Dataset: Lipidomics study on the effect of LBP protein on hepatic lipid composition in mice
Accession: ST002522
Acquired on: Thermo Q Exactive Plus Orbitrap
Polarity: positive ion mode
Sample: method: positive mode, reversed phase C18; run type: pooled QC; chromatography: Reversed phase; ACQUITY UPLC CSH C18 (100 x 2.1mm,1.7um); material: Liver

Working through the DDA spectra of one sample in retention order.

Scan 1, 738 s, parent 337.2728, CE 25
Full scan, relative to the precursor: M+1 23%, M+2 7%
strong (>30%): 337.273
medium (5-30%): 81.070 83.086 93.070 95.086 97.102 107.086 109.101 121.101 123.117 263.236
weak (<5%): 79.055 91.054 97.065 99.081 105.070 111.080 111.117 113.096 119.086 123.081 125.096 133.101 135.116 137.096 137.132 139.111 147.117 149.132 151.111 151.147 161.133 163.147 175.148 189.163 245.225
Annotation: Composition C21H37O3+; not identified further. Possibly formed in the source.
Peak assignments: 337.273 = C21H37O3+ (precursor); 175.148 = C13H19+; 161.133 = C12H17+; 151.111 = C10H15O+; 149.132 = C11H17+; 147.117 = C11H15+; 137.132 = C10H17+; 137.096 = C9H13O+; 135.116 = C10H15+; 133.101 = C10H13+; 125.096 = C8H13O+; 123.117 = C9H15+; 123.081 = C8H11O+; 121.101 = C9H13+; 119.086 = C9H11+; 111.117 = C8H15+; 111.080 = C7H11O+; 109.101 = C8H13+; 107.086 = C8H11+; 105.070 = C8H9+; 99.081 = C6H11O+; 97.102 = C7H13+; 97.065 = C6H9O+; 95.086 = C7H11+; 93.070 = C7H9+; 91.054 = C7H7+; 83.086 = C6H11+; 81.070 = C6H9+; 79.055 = C6H7+

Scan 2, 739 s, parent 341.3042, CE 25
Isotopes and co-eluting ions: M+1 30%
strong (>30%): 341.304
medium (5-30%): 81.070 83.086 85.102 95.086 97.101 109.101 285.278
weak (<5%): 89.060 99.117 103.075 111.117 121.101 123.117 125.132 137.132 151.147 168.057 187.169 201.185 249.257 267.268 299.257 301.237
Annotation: Composition C21H41O3+; not identified further. Class: Glycerolipids. Possibly formed in the source.
Peak assignments: 341.304 = C21H41O3+ (precursor); 267.268 = C18H35O+ loss of C3H6O2; 201.185 = C12H25O2+; 187.169 = C11H23O2+; 137.132 = C10H17+; 125.132 = C9H17+; 123.117 = C9H15+; 121.101 = C9H13+; 111.117 = C8H15+; 109.101 = C8H13+; 103.075 = C5H11O2+; 99.117 = C7H15+; 97.101 = C7H13+; 95.086 = C7H11+; 85.102 = C6H13+; 83.086 = C6H11+; 81.070 = C6H9+

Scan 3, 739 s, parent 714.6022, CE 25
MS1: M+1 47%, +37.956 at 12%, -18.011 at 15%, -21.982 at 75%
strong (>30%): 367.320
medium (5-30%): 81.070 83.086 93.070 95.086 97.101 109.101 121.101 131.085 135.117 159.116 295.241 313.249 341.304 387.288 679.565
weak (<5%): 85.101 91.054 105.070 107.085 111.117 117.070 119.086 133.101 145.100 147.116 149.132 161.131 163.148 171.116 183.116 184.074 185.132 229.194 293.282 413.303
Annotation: Level 3: DG 42:6 | C45H76O5 | [M+NH4]+.
Peak assignments: 679.565 = C45H75O4+ loss of H2O + NH3; 341.304 = C21H41O3+; 149.132 = C11H17+; 135.117 = C10H15+; 133.101 = C10H13+; 131.085 = C10H11+; 121.101 = C9H13+; 119.086 = C9H11+; 117.070 = C9H9+; 109.101 = C8H13+; 107.085 = C8H11+; 97.101 = C7H13+; 95.086 = C7H11+; 93.070 = C7H9+; 83.086 = C6H11+; 81.070 = C6H9+

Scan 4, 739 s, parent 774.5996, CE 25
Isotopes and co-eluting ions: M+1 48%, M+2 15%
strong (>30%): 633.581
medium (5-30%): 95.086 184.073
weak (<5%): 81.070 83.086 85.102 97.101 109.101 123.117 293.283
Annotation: Composition C43H85NO8P+; not identified further. Class: Glycerophospholipids.
Peak assignments: 633.581 = C41H77O4+; 184.073 = C5H15NO4P+; 95.086 = C7H11+

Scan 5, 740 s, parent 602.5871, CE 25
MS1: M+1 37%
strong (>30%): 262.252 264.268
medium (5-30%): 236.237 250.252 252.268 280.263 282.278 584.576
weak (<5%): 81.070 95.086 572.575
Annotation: ceramide; Cer 40:2;O2; C40H77NO3; [M+H-H2O]+.
Peak assignments: 584.576 = C40H74NO+ loss of H2O

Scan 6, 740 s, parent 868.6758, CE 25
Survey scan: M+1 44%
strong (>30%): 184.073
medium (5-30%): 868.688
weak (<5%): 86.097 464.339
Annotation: Lipid PC 42:3 (C50H94NO8P, [M+H]+); chains and positions are not fixed.
Peak assignments: 868.688 = C50H95NO8P+ (precursor); 184.073 = C5H15NO4P+

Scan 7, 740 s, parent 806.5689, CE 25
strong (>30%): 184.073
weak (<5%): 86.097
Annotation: Lipid PC 38:6 (C46H80NO8P, [M+H]+); chains and positions are not fixed.
Peak assignments: 184.073 = C5H15NO4P+; 86.097 = C5H12N+

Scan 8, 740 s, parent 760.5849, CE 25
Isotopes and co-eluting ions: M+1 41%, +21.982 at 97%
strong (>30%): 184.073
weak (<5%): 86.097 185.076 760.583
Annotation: Lipid: PC 34:1 (C42H82NO8P, [M+H]+).
Peak assignments: 760.583 = C42H83NO8P+ (precursor); 184.073 = C5H15NO4P+

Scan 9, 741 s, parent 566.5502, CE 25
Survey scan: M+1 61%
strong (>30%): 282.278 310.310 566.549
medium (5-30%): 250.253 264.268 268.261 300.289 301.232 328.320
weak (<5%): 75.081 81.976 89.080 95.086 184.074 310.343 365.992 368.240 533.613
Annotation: Level 3: Cer 18:1;O2/18:0 | C36H71NO3 | [M+H]+.
Peak assignments: 566.549 = C36H72NO3+ (precursor); 310.310 = C20H40NO+; 264.268 = C18H34N+; 250.253 = C17H32N+; 95.086 = C7H11+

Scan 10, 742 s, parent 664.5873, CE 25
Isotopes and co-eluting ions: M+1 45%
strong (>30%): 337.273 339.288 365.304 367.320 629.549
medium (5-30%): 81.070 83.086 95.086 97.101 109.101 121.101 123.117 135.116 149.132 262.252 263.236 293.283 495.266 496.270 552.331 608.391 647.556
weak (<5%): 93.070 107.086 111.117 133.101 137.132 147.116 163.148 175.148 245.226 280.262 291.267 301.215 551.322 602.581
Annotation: Level 3: DG 38:3 | C41H74O5 | [M+NH4]+.
Peak assignments: 629.549 = C41H73O4+ loss of H2O + NH3; 367.320 = C23H43O3+; 365.304 = C23H41O3+; 163.148 = C12H19+; 149.132 = C11H17+; 135.116 = C10H15+; 123.117 = C9H15+; 121.101 = C9H13+; 111.117 = C8H15+; 109.101 = C8H13+; 97.101 = C7H13+; 95.086 = C7H11+; 83.086 = C6H11+; 81.070 = C6H9+

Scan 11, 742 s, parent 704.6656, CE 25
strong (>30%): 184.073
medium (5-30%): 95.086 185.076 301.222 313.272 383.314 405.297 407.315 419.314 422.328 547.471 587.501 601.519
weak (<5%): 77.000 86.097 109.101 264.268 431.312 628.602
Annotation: Unassigned.

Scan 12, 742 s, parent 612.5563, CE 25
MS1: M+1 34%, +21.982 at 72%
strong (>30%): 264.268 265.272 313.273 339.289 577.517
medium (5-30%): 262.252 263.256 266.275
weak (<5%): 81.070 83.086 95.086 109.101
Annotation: DG 16:0_18:1, C37H70O5, [M+NH4]+; diacylglycerol by its class-specific fragments.
Peak assignments: 95.086 = C7H11+

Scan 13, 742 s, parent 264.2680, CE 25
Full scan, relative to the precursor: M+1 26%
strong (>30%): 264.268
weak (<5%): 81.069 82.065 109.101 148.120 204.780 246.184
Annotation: Composition C18H34N+; not identified further. Possibly formed in the source.
Peak assignments: 264.268 = C18H34N+ (precursor); 109.101 = C8H13+; 82.065 = C5H8N+; 81.069 = C6H9+

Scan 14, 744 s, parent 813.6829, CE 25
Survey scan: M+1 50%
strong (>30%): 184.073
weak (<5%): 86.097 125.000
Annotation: Lipid SM 42:2;O2 (C47H93N2O6P, [M+H]+); chains and positions are not fixed.
Peak assignments: 184.073 = C5H15NO4P+; 86.097 = C5H12N+

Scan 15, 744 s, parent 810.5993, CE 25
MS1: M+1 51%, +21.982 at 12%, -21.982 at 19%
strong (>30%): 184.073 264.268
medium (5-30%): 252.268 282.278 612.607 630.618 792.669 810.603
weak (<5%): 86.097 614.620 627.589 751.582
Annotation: phosphatidylcholine; PC 38:4; C46H84NO8P; [M+H]+.
Peak assignments: 810.603 = C46H85NO8P+ (precursor); 630.618 = C42H80NO2+; 252.268 = C17H34N+; 184.073 = C5H15NO4P+; 86.097 = C5H12N+

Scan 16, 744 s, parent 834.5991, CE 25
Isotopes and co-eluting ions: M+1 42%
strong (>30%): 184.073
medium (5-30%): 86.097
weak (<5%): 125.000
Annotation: C48H85NO8P+; most likely C48H84NO8P as [M+H]+. No structure assigned. Class: Glycerophospholipids.
Peak assignments: 184.073 = C5H15NO4P+; 86.097 = C5H12N+

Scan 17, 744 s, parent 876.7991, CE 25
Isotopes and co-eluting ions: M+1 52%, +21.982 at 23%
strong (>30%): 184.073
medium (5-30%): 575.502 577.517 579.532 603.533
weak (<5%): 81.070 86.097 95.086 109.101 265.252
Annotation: Level 3: TG 52:2 | C55H102O6 | [M+NH4]+. Sum composition; the individual chains are not resolved.
Peak assignments: 603.533 = C39H71O4+

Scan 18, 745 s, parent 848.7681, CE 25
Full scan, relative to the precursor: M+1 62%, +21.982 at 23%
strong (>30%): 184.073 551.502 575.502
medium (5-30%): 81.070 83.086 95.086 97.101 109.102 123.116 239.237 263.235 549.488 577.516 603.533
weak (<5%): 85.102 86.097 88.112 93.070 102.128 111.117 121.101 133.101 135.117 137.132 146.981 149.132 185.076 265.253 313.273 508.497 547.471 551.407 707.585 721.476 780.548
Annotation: Level 3: TG 50:2 | C53H98O6 | [M+NH4]+.
Peak assignments: 575.502 = C37H67O4+; 549.488 = C35H65O4+; 239.237 = C16H31O+; 123.116 = C9H15+; 109.102 = C8H13+; 102.128 = C6H16N+; 97.101 = C7H13+; 95.086 = C7H11+; 88.112 = C5H14N+; 85.102 = C6H13+; 83.086 = C6H11+; 81.070 = C6H9+
